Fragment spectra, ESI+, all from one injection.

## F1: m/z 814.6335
125.000	2 (C2H6O4P+)
184.073	21 (C5H15NO4P+)
185.074	1
524.369	1
812.034	3
814.631	100 (precursor)
Annotation: PC 38:2, C46H88NO8P, [M+H]+; phosphatidylcholine by its class-specific fragments. Only the total of carbons and double bonds is known. Retention 7.5 min.

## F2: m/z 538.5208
264.268	12 (C18H34N+)
282.278	100 (C18H36NO+)
283.260	4
300.291	23 (C18H38NO2+)
520.516	7
538.518	55 (precursor)
Annotation: Ion C34H68NO3+, likely [M+H]+ of C34H67NO3; structure open. Likely class: Fatty Acyls. Estimated probability 0.97. Retention 7.5 min.
Ranked candidates for C34H67NO3 [M+H]+: 2-(hexadecanoylamino)ethyl hexadecanoate, CCCCCCCCCCCCCCCC(=O)NCCOC(=O)CCCCCCCCCCCCCCC: 50%; CCCCCCCCCCCCCCCC(=O)NCCCCCCCCCCCCCCCCCC(=O)O (in silico): 3%; not listed: 47%

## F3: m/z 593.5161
245.225	3
262.252	12
263.251	16
311.258	18 (C19H35O3+)
313.273	55 (C19H37O3+)
337.274	36 (C21H37O3+)
339.289	29 (C21H39O3+)
557.548	4
575.507	100 (C37H67O4+ loss of H2O)
593.514	78 (precursor)
Annotation: Ion formula C37H69O5+; adduct and structure open. Likely class: Glycerolipids. Estimated probability 1.00. Retention 7.5 min.

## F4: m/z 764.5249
102.128	7 (C6H16N+)
184.073	29 (C5H15NO4P+)
185.076	9
186.078	4
495.267	3
551.329	5
579.539	6
607.389	8
623.504	100 (C41H67O4+ loss of C2H8NO4P)
663.451	31 (C42H64O4P+ loss of CH11NO4)
Annotation: Ion formula C43H75NO8P+; adduct and structure open. Likely class: Glycerophospholipids. Estimated probability 1.00. Retention 7.6 min.

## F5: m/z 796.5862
184.073	6 (C5H15NO4P+)
369.336	9 (C23H45O3+)
616.601	8 (C41H78NO2+ loss of C4H5O6P)
655.567	100 (C43H75O4+ loss of C2H8NO4P)
778.658	17
796.595	90
Annotation: Precursor ion composition C45H83NO8P+; no structure assigned. Retention 7.6 min.

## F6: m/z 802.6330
184.073	22 (C5H15NO4P+)
282.279	1
300.289	1
604.599	2 (C40H78NO2+ loss of C5H11O6P)
622.614	19 (C40H80NO3+ loss of C5H9O5P)
640.624	41 (C40H82NO4+ loss of C5H7O4P)
802.636	100 (precursor)
Annotation: Level 3: PC 37:1 | C45H88NO8P | [M+H]+. Sum composition; the individual chains are not resolved. Retention 7.6 min.

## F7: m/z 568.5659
266.284	6 (C18H36N+)
284.295	21 (C18H38NO+)
302.307	4 (C18H40NO2+)
532.542	5
550.557	93 (C36H72NO2+ loss of H2O)
568.567	100 (precursor)
Annotation: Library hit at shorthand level: Cer 36:0;O2 | C36H73NO3 | [M+H]+. Compound class: ceramide. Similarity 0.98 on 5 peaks. Retention 7.6 min.

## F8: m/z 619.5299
263.240	3
265.261	2
337.274	10 (C21H37O3+)
339.289	11 (C21H39O3+)
509.471	3
527.480	13 (C36H63O2+ loss of C3H8O3)
545.493	10 (C36H65O3+ loss of C3H6O2)
601.519	68 (C39H69O4+ loss of H2O)
619.528	100 (precursor)
Annotation: Ion formula C39H71O5+; adduct and structure open. Likely class: Glycerolipids. Estimated probability 1.00. Retention 7.6 min.

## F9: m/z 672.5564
293.226	6 (C22H29+)
311.237	11 (C22H31O+)
327.290	92 (C20H39O3+)
385.274	17 (C25H37O3+)
637.519	12 (C42H69O4+ loss of H2O + NH3)
655.526	22 (C42H71O5+ loss of NH3)
672.553	100 (precursor)
Annotation: DG 17:0_22:6, C42H70O5, [M+NH4]+; diacylglycerol by its class-specific fragments. Retention 7.6 min.

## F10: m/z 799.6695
184.073	40 (C5H15NO4P+)
658.585	14
781.654	3 (C46H90N2O5P+ loss of H2O)
797.109	1
799.665	100 (precursor)
Annotation: Lipid: SM 41:2;O2 (C46H91N2O6P, [M+H]+). Sum composition; the individual chains are not resolved. Retention 7.6 min.

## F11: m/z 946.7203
264.268	13 (C18H34N+)
586.594	9 (C40H76NO+)
604.603	71 (C40H78NO2+)
622.611	12 (C40H80NO3+)
766.657	4 (C46H88NO7+ loss of C6H12O6)
911.733	3
928.707	81 (C52H98NO12+ loss of H2O)
946.719	100 (precursor)
Annotation: Ion C52H100NO13+, likely [M+H]+ of C52H99NO13; structure open. Likely class: Sphingolipids. Estimated probability 1.00. Retention 7.6 min.

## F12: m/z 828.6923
184.073	17 (C9H12O4+•)
630.620	5 (C42H80NO2+ loss of C6H14O7)
648.628	44 (C42H82NO3+ loss of C6H12O6)
666.639	100 (C42H84NO4+ loss of C6H10O5)
810.684	9 (C48H92NO8+ loss of H2O)
Annotation: Ion C48H94NO9+, likely [M+H]+ of C48H93NO9; structure open. Likely class: Sphingolipids. Estimated probability 0.97. Retention 7.7 min.

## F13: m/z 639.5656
337.274	5 (C21H37O3+)
338.277	13
339.282	22
340.289	21 (C23H36N2+•)
341.296	17 (C23H37N2+)
342.300	9 (C20H40NO3+)
602.523	5
604.529	100 (C38H70NO4+ loss of H2O + NH3)
622.540	26 (C38H72NO5+ loss of NH3)
639.566	64 (precursor)
Annotation: Ion formula C38H75N2O5+; adduct and structure open. This ion alone may not settle the call. Estimated probability 0.96. Retention 7.7 min.

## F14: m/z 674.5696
325.277	7 (C23H35N+•)
327.291	9 (C20H39O3+)
339.287	18 (C21H39O3+)
375.289	6 (C24H39O3+)
387.290	5 (C25H39O3+)
389.313	5
614.170	4
639.536	18 (C42H71O4+ loss of H2O + NH3)
657.546	46 (C42H73O5+ loss of NH3)
674.567	100 (precursor)
Annotation: [M+NH4]+ of DG 39:5, C42H72O5 (rule-based lipid annotation). Sum composition; the individual chains are not resolved. Retention 7.7 min.

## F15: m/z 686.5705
241.195	3 (C18H25+)
313.274	46 (C19H37O3+)
321.260	5 (C24H33+)
339.286	26
365.306	8 (C23H41O3+)
387.292	9 (C25H39O3+)
413.306	20 (C27H41O3+)
651.535	34 (C43H71O4+ loss of H2O + NH3)
669.548	56 (C43H73O5+ loss of NH3)
686.575	100 (precursor)
Annotation: diacylglycerol; DG 40:6; C43H72O5; [M+NH4]+. Sum composition; the individual chains are not resolved. Retention 7.7 min.

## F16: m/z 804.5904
184.074	3
322.349	1
335.331	1 (C23H43O+)
385.275	23 (C25H37O3+)
420.327	12 (C29H42NO+)
508.279	2 (C27H43NO6P+)
621.499	1
663.574	7 (C45H75O3+ loss of C2H8NO4P)
745.482	2
804.593	100 (precursor)
Annotation: Ion formula C47H83NO7P+; adduct and structure open. Likely class: Glycerophospholipids. Estimated probability 0.95. Retention 7.8 min.

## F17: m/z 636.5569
289.253	7 (C20H33O+)
313.274	24 (C19H37O3+)
337.274	43 (C21H37O3+)
339.290	47 (C21H39O3+)
363.290	18 (C23H39O3+)
601.518	100 (C39H69O4+ loss of H2O + NH3)
619.529	28 (C39H71O5+ loss of NH3)
636.555	20 (precursor)
Annotation: Lipid: DG 36:3 (C39H70O5, [M+NH4]+). Sum composition; the individual chains are not resolved. Retention 7.8 min.

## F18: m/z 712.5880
241.195	3
321.258	7 (C24H33+)
337.273	6 (C21H37O3+)
339.289	95 (C21H39O3+)
413.306	32 (C27H41O3+)
677.552	28 (C45H73O4+ loss of H2O + NH3)
695.561	60 (C45H75O5+ loss of NH3)
712.588	100 (precursor)
Annotation: [M+NH4]+ of DG 18:1_24:6, C45H74O5 (rule-based lipid annotation). Retention 7.8 min.

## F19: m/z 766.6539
252.269	2 (C17H34N+)
264.269	20 (C18H34N+)
282.279	2 (C18H36NO+)
340.357	1 (C22H46NO+)
574.593	2 (C39H76NO+ loss of C7H12O6)
586.594	10 (C40H76NO+ loss of C6H12O6)
588.611	4 (C40H78NO+ loss of C6H10O6)
604.603	6 (C40H78NO2+ loss of C6H10O5)
625.515	5
766.656	100 (precursor)
Annotation: Ion C46H88NO7+, likely [M+H-H2O]+ of C46H89NO8; structure open. Estimated probability 0.94. Retention 7.9 min.

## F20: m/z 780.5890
184.072	3 (C5H15NO4P+)
361.274	21 (C23H37O3+)
389.306	4 (C25H41O3+)
392.291	2 (C20H43NO4P+)
420.324	16
484.284	2 (C25H43NO6P+)
597.485	2
639.575	11 (C43H75O3+ loss of C2H8NO4P)
721.477	3
780.588	100 (precursor)
Annotation: Ion formula C45H83NO7P+; adduct and structure open. Likely class: Glycerophospholipids. Estimated probability 1.00. Retention 7.9 min.

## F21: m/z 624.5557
313.275	5 (C19H37O3+)
325.273	17 (C20H37O3+)
327.287	16 (C20H39O3+)
337.274	13 (C21H37O3+)
339.289	20 (C21H39O3+)
589.521	100 (C38H69O4+ loss of H2O + NH3)
606.606	4
607.533	6 (C38H71O5+ loss of NH3)
624.556	44 (precursor)
Annotation: diacylglycerol; DG 35:2; C38H70O5; [M+NH4]+. Sum composition; the individual chains are not resolved. Retention 7.9 min.

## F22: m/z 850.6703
184.073	14 (C5H15NO4P+)
551.503	2 (C35H67O4+)
559.386	1
577.524	5 (C40H67NO+•)
709.613	11
815.672	1
850.670	100 (precursor)
Annotation: Lipid: PC O-42:5 (C50H92NO7P, [M+H]+). Retention 7.9 min.

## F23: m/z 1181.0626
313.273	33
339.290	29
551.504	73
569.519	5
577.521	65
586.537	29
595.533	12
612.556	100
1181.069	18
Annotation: No annotation. Retention 7.9 min.

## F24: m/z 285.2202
91.056	3
93.071	10 (C7H9+ loss of C13H20O)
105.069	2 (C8H9+ loss of C12H20O)
121.101	15 (C9H13+ loss of C11H16O)
135.079	3
142.083	3
145.101	6 (C11H13+ loss of C9H16O)
157.099	2
193.161	4
285.221	100 (precursor)
Annotation: Ion formula C20H29O+; adduct and structure open. Estimated probability 0.90. Retention 7.9 min.
Ranked candidates for C20H28O [M+H]+: Lynestrenol, C#CC1(O)CCC2C3CCC4=CCCCC4C3CCC21C: 28%; 3,4-didehydro retinol, CC(C=CC1=C(C)C=CCC1(C)C)=CC=CC(C)=CCO: 5%; CC1=CC2=CCC3C4CCC(=O)C4(C)CCC3C2(C)CC1: 4%; not listed: 63%

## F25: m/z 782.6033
184.073	100 (C5H15NO4P+)
363.288	10 (C23H39O3+)
391.320	23 (C25H43O3+)
392.293	9
420.323	5
577.517	3
599.499	3
641.585	57 (C43H77O3+ loss of C2H8NO4P)
723.489	4
Annotation: Formula only (level 4): ion C45H85NO7P+; adduct uncertain. Retention 8.0 min.

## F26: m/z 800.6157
184.073	47 (C5H15NO4P+)
659.597	100 (C43H79O4+ loss of C2H8NO4P)
Annotation: Ion formula C45H87NO8P+; adduct and structure open. Likely class: Glycerophospholipids. Estimated probability 1.00. Retention 8.0 min.

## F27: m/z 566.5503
264.270	8 (C18H34N+)
282.280	27 (C18H36NO+)
300.292	7 (C18H38NO2+)
310.310	76 (C20H40NO+)
328.321	37 (C20H42NO2+)
548.536	4 (C36H70NO2+ loss of H2O)
566.552	100 (precursor)
Annotation: Ion C36H72NO3+, likely [M+H]+ of C36H71NO3; structure open. Likely class: Fatty Acyls. Estimated probability 0.97. Retention 8.0 min.
Ranked candidates for C36H71NO3 [M+H]+: N-hexadecanoyl-N-(2-hydroxyethyl)octadecanamide, CCCCCCCCCCCCCCCCCC(=O)N(CCO)C(=O)CCCCCCCCCCCCCCC: 6%; CCCCCCCCCCCCCCCCCC(=O)NCCOC(=O)CCCCCCCCCCCCCCC (in silico): 3%; CCCCCCCCCCCCCCCCCC(=O)OCCNC(=O)CCCCCCCCCCCCCCC (in silico): 3%; not listed: 88%

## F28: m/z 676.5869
197.080	7 (C10H13O4+)
327.290	6 (C20H39O3+)
339.291	34 (C21H39O3+)
353.306	7 (C22H41O3+)
363.289	7 (C23H39O3+)
377.306	22 (C24H41O3+)
616.178	23
641.549	64 (C42H73O4+ loss of H2O + NH3)
659.560	52 (C42H75O5+ loss of NH3)
676.585	100 (precursor)
Annotation: DG 18:1_21:3, C42H74O5, [M+NH4]+; diacylglycerol by its class-specific fragments. Double-bond positions are not determined. Retention 8.1 min.

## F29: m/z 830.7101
184.074	5
632.633	5 (C42H82NO2+ loss of C6H14O7)
650.645	45 (C42H84NO3+ loss of C6H12O6)
668.657	100 (C42H86NO4+ loss of C6H10O5)
830.698	77 (precursor)
Annotation: Ion C48H96NO9+, likely [M+H]+ of C48H95NO9; structure open. Likely class: Sphingolipids. Estimated probability 0.94. Retention 8.1 min.

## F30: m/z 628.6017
250.254	2 (C17H32N+)
262.253	26 (C18H32N+)
264.268	16 (C18H34N+)
280.263	4 (C18H34NO+)
282.280	2 (C18H36NO+)
328.292	2
340.294	2
593.541	11
610.592	10 (C42H76NO+ loss of H2O)
628.602	100 (precursor)
Annotation: Ion formula C42H78NO2+; adduct and structure open. Estimated probability 0.99. Retention 8.1 min.

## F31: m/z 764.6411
465.351	14
467.371	18 (C28H51O5+)
491.373	38 (C30H51O5+)
493.389	8 (C30H53O5+)
549.490	4 (C35H65O4+)
575.503	23 (C37H67O4+ loss of C9H19NO3)
603.537	7 (C39H71O4+ loss of C7H15NO3)
623.505	15
747.611	4 (C46H83O7+ loss of NH3)
764.636	100 (precursor)
Annotation: Formula C46H82O7 ([M+NH4]+), rings plus double bonds: 6. No structure assigned. Retention 8.1 min.

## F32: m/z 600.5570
313.274	12 (C19H37O3+)
327.287	13 (C20H39O3+)
565.518	100 (C36H69O4+ loss of H2O + NH3)
583.530	3
600.556	17 (precursor)
Annotation: Ion formula probably C36H74NO5+. Retention 8.2 min.

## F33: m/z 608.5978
238.253	6 (C16H32N+)
250.253	52 (C17H32N+)
264.269	15 (C18H34N+)
268.263	9 (C17H34NO+)
560.579	5 (C38H74NO+ loss of CH4O2)
572.578	17 (C39H74NO+ loss of 2 H2O)
590.587	100 (C39H76NO2+ loss of H2O)
608.599	27 (precursor)
Annotation: Ion C39H78NO3+, likely [M+H]+ of C39H77NO3; structure open. Likely class: Sphingolipids. Estimated probability 0.99. Retention 8.2 min.

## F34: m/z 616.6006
238.253	4 (C16H32N+)
250.254	39 (C17H32N+)
252.269	1
262.254	3 (C18H32N+)
264.270	11 (C18H34N+)
268.262	5 (C17H34NO+)
282.279	2 (C18H36NO+)
586.592	2 (C40H76NO+ loss of CH2O)
598.592	11 (C41H76NO+ loss of H2O)
616.603	100 (precursor)
Annotation: Ion formula C41H78NO2+; adduct and structure open. Likely class: Sphingolipids. Estimated probability 1.00. Retention 8.3 min.

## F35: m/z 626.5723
313.273	4 (C19H37O3+)
327.290	15 (C20H39O3+)
339.290	16 (C21H39O3+)
353.306	4 (C22H41O3+)
591.535	100 (C38H71O4+ loss of H2O + NH3)
609.541	5 (C38H73O5+ loss of NH3)
626.573	22 (precursor)
Annotation: Ion C38H76NO5+, likely [M+NH4]+ of C38H72O5; structure open. Likely class: Glycerolipids. Estimated probability 1.00. Retention 8.3 min.

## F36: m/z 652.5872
325.274	4
337.276	3
339.290	51 (C21H39O3+)
353.306	51 (C22H41O3+)
355.321	4
367.320	4
617.552	100 (C40H73O4+ loss of H2O + NH3)
635.562	12 (C40H75O5+ loss of NH3)
652.590	44 (precursor)
Annotation: Level 3: DG 18:1_19:1 | C40H74O5 | [M+NH4]+. Chain lengths come from the fragments; sn-positions and double-bond positions are open. Retention 8.3 min.

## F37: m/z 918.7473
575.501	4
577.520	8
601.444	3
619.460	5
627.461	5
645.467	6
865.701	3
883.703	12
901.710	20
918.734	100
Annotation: No annotation. Retention 8.3 min.

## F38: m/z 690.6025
299.274	6 (C22H35+)
313.274	5 (C19H37O3+)
317.285	12 (C22H37O+)
339.290	67 (C21H39O3+)
363.291	10 (C23H39O3+)
367.321	14 (C23H43O3+)
391.322	47 (C25H43O3+)
655.567	94 (C43H75O4+ loss of H2O + NH3)
673.578	75 (C43H77O5+ loss of NH3)
690.604	100 (precursor)
Annotation: Fragments are those of a diacylglycerol. Mass fits DG 18:1_22:3, C43H76O5, as [M+NH4]+. Retention 8.3 min.

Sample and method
Source: Mus musculus
Study design: Untargeted lipidomics compares hepatic lipid profiles of wild type and knockout mice fed a high fat diet for 10 weeks. Each sample pooled liver tissue from three mice of the same group.
Genotype: wild type
Method: QTOF positive mode
Material: liver
Medium: high fat diet for 10 weeks
Data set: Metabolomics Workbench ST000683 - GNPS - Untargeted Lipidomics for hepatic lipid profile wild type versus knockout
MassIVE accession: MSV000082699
